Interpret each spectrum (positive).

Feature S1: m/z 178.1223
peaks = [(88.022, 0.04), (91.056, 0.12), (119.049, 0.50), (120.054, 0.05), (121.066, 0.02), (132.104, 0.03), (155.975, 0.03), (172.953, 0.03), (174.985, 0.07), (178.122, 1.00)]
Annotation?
Composition C11H16NO+; not identified further. Confidence 1.00. Elutes at 2.6 min.
Peak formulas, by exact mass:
  91.056: C7H7+ (C4H9NO lost)
  119.049: C8H7O+ (C3H9N lost)
  178.122: C11H16NO+ (precursor)

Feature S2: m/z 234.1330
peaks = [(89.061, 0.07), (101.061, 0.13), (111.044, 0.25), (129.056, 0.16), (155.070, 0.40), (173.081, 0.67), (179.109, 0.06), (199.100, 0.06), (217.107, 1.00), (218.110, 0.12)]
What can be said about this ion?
Composition C10H20NO5+; not identified further. Confidence 1.00. Elutes at 2.7 min.
Peak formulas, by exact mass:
  89.061: C4H9O2+
  101.061: C5H9O2+
  111.044: C6H7O2+
  129.056: C6H9O3+
  155.070: C8H11O3+ (C2H9NO2 lost)
  173.081: C8H13O4+ (C2H7NO lost)
  217.107: C10H17O5+ (NH3 lost)

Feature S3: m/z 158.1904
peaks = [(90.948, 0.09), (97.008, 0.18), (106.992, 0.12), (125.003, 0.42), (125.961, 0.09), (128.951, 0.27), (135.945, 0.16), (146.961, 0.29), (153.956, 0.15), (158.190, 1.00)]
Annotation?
No confident match or formula. Elutes at 2.7 min.

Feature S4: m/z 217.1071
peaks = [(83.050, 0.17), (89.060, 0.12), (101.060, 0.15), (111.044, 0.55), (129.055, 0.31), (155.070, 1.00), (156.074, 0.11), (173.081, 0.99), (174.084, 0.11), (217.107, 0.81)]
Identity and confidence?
Composition C10H17O5+; not identified further. Confidence 0.99. Elutes at 2.7 min.
Peak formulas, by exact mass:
  83.050: C5H7O+
  89.060: C4H9O2+
  101.060: C5H9O2+
  111.044: C6H7O2+
  129.055: C6H9O3+ (C4H8O2 lost)
  155.070: C8H11O3+ (C2H6O2 lost)
  173.081: C8H13O4+ (C2H4O lost)
  217.107: C10H17O5+ (precursor)

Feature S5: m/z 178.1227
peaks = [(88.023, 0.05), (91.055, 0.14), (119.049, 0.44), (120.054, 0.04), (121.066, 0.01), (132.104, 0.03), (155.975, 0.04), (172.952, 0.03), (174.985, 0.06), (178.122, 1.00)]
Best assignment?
Composition C11H16NO+; not identified further. Confidence 1.00. Elutes at 2.8 min.
Peak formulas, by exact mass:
  91.055: C7H7+ (C4H9NO lost)
  119.049: C8H7O+ (C3H9N lost)
  178.122: C11H16NO+ (precursor)

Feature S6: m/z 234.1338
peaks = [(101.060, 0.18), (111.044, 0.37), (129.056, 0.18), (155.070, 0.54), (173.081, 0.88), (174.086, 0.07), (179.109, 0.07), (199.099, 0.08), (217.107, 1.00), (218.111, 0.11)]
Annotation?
Composition C10H20NO5+; not identified further. Confidence 1.00. Elutes at 2.8 min.
Peak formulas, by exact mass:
  101.060: C5H9O2+
  111.044: C6H7O2+
  129.056: C6H9O3+
  155.070: C8H11O3+ (C2H9NO2 lost)
  173.081: C8H13O4+ (C2H7NO lost)
  217.107: C10H17O5+ (NH3 lost)

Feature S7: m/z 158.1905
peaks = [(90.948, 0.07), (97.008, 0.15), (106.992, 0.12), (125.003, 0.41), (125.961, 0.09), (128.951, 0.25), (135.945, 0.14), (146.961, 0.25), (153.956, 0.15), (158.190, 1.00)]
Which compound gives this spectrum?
Unknown. Elutes at 2.8 min.

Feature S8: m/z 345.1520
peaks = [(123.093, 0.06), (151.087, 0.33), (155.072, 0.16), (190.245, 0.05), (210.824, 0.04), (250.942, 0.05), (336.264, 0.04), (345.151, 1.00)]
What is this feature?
Not annotated. Elutes at 2.8 min.

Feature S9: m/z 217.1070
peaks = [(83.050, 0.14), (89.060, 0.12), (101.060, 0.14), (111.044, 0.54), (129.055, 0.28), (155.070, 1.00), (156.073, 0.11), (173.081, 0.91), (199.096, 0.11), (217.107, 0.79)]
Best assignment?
Composition C10H17O5+; not identified further. Confidence 0.99. Elutes at 2.8 min.
Peak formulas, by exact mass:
  83.050: C5H7O+
  89.060: C4H9O2+
  101.060: C5H9O2+
  111.044: C6H7O2+
  129.055: C6H9O3+ (C4H8O2 lost)
  155.070: C8H11O3+ (C2H6O2 lost)
  173.081: C8H13O4+ (C2H4O lost)
  199.096: C10H15O4+ (H2O lost)
  217.107: C10H17O5+ (precursor)

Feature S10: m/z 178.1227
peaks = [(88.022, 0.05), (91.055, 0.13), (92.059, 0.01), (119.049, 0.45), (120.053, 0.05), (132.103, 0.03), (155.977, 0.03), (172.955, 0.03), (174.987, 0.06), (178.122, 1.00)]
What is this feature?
Composition C11H16NO+; not identified further. Confidence 1.00. Elutes at 2.8 min.
Peak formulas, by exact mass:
  91.055: C7H7+ (C4H9NO lost)
  119.049: C8H7O+ (C3H9N lost)
  178.122: C11H16NO+ (precursor)

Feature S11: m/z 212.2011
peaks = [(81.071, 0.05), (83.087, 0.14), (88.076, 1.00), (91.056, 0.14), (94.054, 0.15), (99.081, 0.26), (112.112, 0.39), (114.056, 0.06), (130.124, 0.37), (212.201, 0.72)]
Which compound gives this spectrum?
Likely formula C13H25NO ([M+H]+, ion C13H26NO+). Confidence 0.88. Elutes at 2.9 min.
Peak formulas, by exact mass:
  81.071: C6H9+
  83.087: C6H11+
  88.076: C4H10NO+
  91.056: C7H7+
  99.081: C6H11O+
  112.112: C7H14N+
  130.124: C7H16NO+ (C6H10 lost)
  212.201: C13H26NO+ (precursor)

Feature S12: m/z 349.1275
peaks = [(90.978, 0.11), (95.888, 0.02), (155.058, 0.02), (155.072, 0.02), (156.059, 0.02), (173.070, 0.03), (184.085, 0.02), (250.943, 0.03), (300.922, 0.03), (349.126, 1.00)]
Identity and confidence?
Unknown. Elutes at 2.9 min.

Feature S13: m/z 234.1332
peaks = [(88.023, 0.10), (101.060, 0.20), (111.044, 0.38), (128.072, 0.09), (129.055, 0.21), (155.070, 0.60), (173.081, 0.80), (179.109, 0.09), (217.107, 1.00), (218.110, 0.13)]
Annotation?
Composition C10H20NO5+; not identified further. Confidence 1.00. Elutes at 2.9 min.
Peak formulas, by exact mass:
  101.060: C5H9O2+
  111.044: C6H7O2+
  129.055: C6H9O3+
  155.070: C8H11O3+ (C2H9NO2 lost)
  173.081: C8H13O4+ (C2H7NO lost)
  217.107: C10H17O5+ (NH3 lost)

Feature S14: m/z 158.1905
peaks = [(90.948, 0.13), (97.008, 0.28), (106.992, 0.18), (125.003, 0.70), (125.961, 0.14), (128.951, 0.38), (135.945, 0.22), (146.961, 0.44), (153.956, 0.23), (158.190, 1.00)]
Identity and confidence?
No annotation. Elutes at 2.9 min.

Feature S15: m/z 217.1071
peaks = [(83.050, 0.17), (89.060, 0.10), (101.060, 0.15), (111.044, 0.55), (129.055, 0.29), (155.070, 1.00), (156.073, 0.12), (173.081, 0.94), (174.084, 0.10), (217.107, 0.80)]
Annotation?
Composition C10H17O5+; not identified further. Confidence 0.99. Elutes at 2.9 min.
Peak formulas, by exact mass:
  83.050: C5H7O+
  89.060: C4H9O2+
  101.060: C5H9O2+
  111.044: C6H7O2+
  129.055: C6H9O3+ (C4H8O2 lost)
  155.070: C8H11O3+ (C2H6O2 lost)
  173.081: C8H13O4+ (C2H4O lost)
  217.107: C10H17O5+ (precursor)

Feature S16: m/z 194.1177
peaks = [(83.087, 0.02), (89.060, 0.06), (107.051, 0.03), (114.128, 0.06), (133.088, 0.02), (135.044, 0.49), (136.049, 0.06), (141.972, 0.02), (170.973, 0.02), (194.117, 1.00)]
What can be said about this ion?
Composition C11H16NO2+; not identified further. Confidence 0.99. Elutes at 2.9 min.
Peak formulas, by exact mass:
  107.051: C7H7O+ (C4H9NO lost)
  135.044: C8H7O2+ (C3H9N lost)
  194.117: C11H16NO2+ (precursor)

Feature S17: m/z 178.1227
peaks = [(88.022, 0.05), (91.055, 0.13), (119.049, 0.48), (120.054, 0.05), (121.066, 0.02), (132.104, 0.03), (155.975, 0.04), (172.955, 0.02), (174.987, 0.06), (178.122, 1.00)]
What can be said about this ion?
Composition C11H16NO+; not identified further. Confidence 1.00. Elutes at 2.9 min.
Peak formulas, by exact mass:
  91.055: C7H7+ (C4H9NO lost)
  119.049: C8H7O+ (C3H9N lost)
  121.066: C8H9O+ (C3H7N lost)
  178.122: C11H16NO+ (precursor)

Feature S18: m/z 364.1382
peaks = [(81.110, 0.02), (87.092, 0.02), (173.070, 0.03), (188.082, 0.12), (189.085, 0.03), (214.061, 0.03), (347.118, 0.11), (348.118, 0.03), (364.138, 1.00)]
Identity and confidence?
Unknown. Elutes at 3.0 min.

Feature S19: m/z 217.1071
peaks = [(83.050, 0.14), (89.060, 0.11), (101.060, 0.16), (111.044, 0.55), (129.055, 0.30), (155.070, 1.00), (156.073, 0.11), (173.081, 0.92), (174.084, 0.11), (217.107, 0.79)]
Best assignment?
Composition C10H17O5+; not identified further. Confidence 0.99. Elutes at 3.0 min.
Peak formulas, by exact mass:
  83.050: C5H7O+
  89.060: C4H9O2+
  101.060: C5H9O2+
  111.044: C6H7O2+
  129.055: C6H9O3+ (C4H8O2 lost)
  155.070: C8H11O3+ (C2H6O2 lost)
  173.081: C8H13O4+ (C2H4O lost)
  217.107: C10H17O5+ (precursor)

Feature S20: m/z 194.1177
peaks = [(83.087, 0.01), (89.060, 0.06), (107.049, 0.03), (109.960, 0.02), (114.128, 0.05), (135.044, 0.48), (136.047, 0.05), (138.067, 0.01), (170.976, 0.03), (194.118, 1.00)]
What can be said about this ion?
Composition C11H16NO2+; not identified further. Confidence 0.99. Elutes at 3.0 min.
Peak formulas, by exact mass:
  107.049: C7H7O+ (C4H9NO lost)
  135.044: C8H7O2+ (C3H9N lost)
  194.118: C11H16NO2+ (precursor)

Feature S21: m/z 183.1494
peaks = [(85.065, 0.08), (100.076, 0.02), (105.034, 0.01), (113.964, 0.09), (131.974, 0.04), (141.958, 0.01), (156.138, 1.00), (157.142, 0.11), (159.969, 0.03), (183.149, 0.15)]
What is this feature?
Likely formula C10H18N2O ([M+H]+, ion C10H19N2O+). Confidence 0.98. Elutes at 3.0 min.
Peak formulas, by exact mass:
  85.065: C5H9O+ (C5H10N2 lost)
  156.138: C9H18NO+ (HCN lost)
  183.149: C10H19N2O+ (precursor)

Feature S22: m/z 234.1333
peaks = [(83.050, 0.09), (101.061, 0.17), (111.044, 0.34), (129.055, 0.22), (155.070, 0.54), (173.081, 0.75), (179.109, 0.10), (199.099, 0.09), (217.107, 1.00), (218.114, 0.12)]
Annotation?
Composition C10H20NO5+; not identified further. Confidence 1.00. Elutes at 3.1 min.
Peak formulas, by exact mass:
  83.050: C5H7O+
  101.061: C5H9O2+
  111.044: C6H7O2+
  129.055: C6H9O3+
  155.070: C8H11O3+ (C2H9NO2 lost)
  173.081: C8H13O4+ (C2H7NO lost)
  217.107: C10H17O5+ (NH3 lost)

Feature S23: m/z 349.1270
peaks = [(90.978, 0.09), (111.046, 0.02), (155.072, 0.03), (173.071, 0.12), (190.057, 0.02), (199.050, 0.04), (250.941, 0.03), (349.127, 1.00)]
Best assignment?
Unassigned. Elutes at 3.1 min.

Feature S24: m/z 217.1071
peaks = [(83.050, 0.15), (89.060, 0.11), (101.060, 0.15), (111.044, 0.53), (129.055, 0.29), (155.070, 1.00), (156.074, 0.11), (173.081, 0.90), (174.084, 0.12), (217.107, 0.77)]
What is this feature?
Composition C10H17O5+; not identified further. Confidence 0.99. Elutes at 3.1 min.
Peak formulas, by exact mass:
  83.050: C5H7O+
  89.060: C4H9O2+
  101.060: C5H9O2+
  111.044: C6H7O2+
  129.055: C6H9O3+ (C4H8O2 lost)
  155.070: C8H11O3+ (C2H6O2 lost)
  173.081: C8H13O4+ (C2H4O lost)
  217.107: C10H17O5+ (precursor)

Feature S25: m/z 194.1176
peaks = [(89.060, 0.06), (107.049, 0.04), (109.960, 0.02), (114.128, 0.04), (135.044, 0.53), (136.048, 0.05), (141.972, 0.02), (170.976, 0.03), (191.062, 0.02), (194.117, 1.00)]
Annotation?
Composition C11H16NO2+; not identified further. Confidence 0.99. Elutes at 3.1 min.
Peak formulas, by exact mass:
  107.049: C7H7O+ (C4H9NO lost)
  135.044: C8H7O2+ (C3H9N lost)
  194.117: C11H16NO2+ (precursor)

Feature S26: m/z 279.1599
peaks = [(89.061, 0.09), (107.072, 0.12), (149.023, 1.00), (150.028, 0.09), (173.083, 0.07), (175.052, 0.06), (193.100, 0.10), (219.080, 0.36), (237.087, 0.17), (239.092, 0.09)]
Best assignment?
Likely formula C16H22O4 ([M+H]+, ion C16H23O4+). Confidence 0.98. Elutes at 3.2 min.
Candidates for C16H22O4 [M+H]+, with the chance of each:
  0.06 Dibutyl phthalate, CCCCOC(=O)c1ccccc1C(=O)OCCCC
  0.06 Diisobutyl phthalate, CC(C)COC(=O)c1ccccc1C(=O)OCC(C)C
  0.88 something else
Peak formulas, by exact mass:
  107.072: C4H11O3+
  149.023: C8H5O3+
  173.083: C8H13O4+

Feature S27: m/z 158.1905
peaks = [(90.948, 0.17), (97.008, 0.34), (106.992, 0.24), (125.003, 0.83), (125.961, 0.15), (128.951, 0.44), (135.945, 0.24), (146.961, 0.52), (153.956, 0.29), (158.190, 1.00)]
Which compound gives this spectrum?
Not annotated. Elutes at 3.2 min.

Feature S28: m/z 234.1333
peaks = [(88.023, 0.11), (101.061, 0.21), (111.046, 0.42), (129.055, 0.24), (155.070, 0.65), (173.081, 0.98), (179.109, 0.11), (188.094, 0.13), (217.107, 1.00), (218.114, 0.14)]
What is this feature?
Composition C10H20NO5+; not identified further. Confidence 1.00. Elutes at 3.2 min.
Peak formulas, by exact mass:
  101.061: C5H9O2+
  111.046: C6H7O2+
  129.055: C6H9O3+
  155.070: C8H11O3+ (C2H9NO2 lost)
  173.081: C8H13O4+ (C2H7NO lost)
  217.107: C10H17O5+ (NH3 lost)

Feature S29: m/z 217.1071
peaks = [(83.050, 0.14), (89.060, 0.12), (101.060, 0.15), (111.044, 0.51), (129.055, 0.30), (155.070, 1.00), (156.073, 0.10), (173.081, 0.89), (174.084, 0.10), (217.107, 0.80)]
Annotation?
Composition C10H17O5+; not identified further. Confidence 0.99. Elutes at 3.2 min.
Peak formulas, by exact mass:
  83.050: C5H7O+
  89.060: C4H9O2+
  101.060: C5H9O2+
  111.044: C6H7O2+
  129.055: C6H9O3+ (C4H8O2 lost)
  155.070: C8H11O3+ (C2H6O2 lost)
  173.081: C8H13O4+ (C2H4O lost)
  217.107: C10H17O5+ (precursor)

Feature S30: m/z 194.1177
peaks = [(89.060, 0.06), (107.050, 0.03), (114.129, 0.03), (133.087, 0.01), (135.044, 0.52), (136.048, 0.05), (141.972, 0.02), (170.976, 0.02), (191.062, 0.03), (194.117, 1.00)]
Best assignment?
Composition C11H16NO2+; not identified further. Confidence 0.99. Elutes at 3.2 min.
Peak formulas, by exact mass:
  107.050: C7H7O+ (C4H9NO lost)
  135.044: C8H7O2+ (C3H9N lost)
  194.117: C11H16NO2+ (precursor)

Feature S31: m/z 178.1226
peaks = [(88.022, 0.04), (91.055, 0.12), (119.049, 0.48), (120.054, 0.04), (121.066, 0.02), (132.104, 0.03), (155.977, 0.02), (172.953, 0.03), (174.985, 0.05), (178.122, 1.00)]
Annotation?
Composition C11H16NO+; not identified further. Confidence 1.00. Elutes at 3.2 min.
Peak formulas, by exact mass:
  91.055: C7H7+ (C4H9NO lost)
  119.049: C8H7O+ (C3H9N lost)
  121.066: C8H9O+ (C3H7N lost)
  178.122: C11H16NO+ (precursor)

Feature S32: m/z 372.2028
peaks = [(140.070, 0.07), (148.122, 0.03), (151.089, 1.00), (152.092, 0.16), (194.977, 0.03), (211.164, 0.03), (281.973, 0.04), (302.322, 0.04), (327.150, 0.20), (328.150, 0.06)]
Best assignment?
Unassigned. Elutes at 3.2 min.

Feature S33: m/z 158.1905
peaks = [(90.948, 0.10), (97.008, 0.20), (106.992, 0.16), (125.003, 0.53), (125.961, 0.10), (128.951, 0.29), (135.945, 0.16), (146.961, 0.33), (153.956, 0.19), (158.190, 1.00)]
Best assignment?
No annotation. Elutes at 3.3 min.

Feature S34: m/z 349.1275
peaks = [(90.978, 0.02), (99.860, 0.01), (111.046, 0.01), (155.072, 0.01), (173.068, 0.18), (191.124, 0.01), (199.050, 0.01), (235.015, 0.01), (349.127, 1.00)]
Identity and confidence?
Unknown. Elutes at 3.3 min.

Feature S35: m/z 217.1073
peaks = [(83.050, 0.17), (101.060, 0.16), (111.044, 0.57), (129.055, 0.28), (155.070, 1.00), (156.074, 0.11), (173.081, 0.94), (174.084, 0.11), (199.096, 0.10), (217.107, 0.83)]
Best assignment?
Composition C10H17O5+; not identified further. Confidence 0.99. Elutes at 3.3 min.
Peak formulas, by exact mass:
  83.050: C5H7O+
  101.060: C5H9O2+
  111.044: C6H7O2+
  129.055: C6H9O3+ (C4H8O2 lost)
  155.070: C8H11O3+ (C2H6O2 lost)
  173.081: C8H13O4+ (C2H4O lost)
  199.096: C10H15O4+ (H2O lost)
  217.107: C10H17O5+ (precursor)

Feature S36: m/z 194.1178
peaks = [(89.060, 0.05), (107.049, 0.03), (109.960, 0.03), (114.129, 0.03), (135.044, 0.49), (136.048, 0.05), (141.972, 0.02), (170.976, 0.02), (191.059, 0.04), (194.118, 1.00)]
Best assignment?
Composition C11H16NO2+; not identified further. Confidence 0.99. Elutes at 3.3 min.
Peak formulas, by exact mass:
  107.049: C7H7O+ (C4H9NO lost)
  135.044: C8H7O2+ (C3H9N lost)
  194.118: C11H16NO2+ (precursor)

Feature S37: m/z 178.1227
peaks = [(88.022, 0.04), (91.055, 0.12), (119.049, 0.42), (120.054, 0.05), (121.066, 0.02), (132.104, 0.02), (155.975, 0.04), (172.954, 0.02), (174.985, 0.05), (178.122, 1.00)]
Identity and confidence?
Composition C11H16NO+; not identified further. Confidence 1.00. Elutes at 3.3 min.
Peak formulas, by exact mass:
  91.055: C7H7+ (C4H9NO lost)
  119.049: C8H7O+ (C3H9N lost)
  121.066: C8H9O+ (C3H7N lost)
  178.122: C11H16NO+ (precursor)

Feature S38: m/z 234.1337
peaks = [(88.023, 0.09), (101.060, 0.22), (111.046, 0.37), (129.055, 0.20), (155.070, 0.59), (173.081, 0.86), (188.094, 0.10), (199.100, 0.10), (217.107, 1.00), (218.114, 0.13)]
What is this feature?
Composition C10H20NO5+; not identified further. Confidence 1.00. Elutes at 3.3 min.
Peak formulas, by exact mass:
  101.060: C5H9O2+
  111.046: C6H7O2+
  129.055: C6H9O3+
  155.070: C8H11O3+ (C2H9NO2 lost)
  173.081: C8H13O4+ (C2H7NO lost)
  217.107: C10H17O5+ (NH3 lost)

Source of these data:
Species: Homo sapiens
MS platform: Q Exactive
Preparation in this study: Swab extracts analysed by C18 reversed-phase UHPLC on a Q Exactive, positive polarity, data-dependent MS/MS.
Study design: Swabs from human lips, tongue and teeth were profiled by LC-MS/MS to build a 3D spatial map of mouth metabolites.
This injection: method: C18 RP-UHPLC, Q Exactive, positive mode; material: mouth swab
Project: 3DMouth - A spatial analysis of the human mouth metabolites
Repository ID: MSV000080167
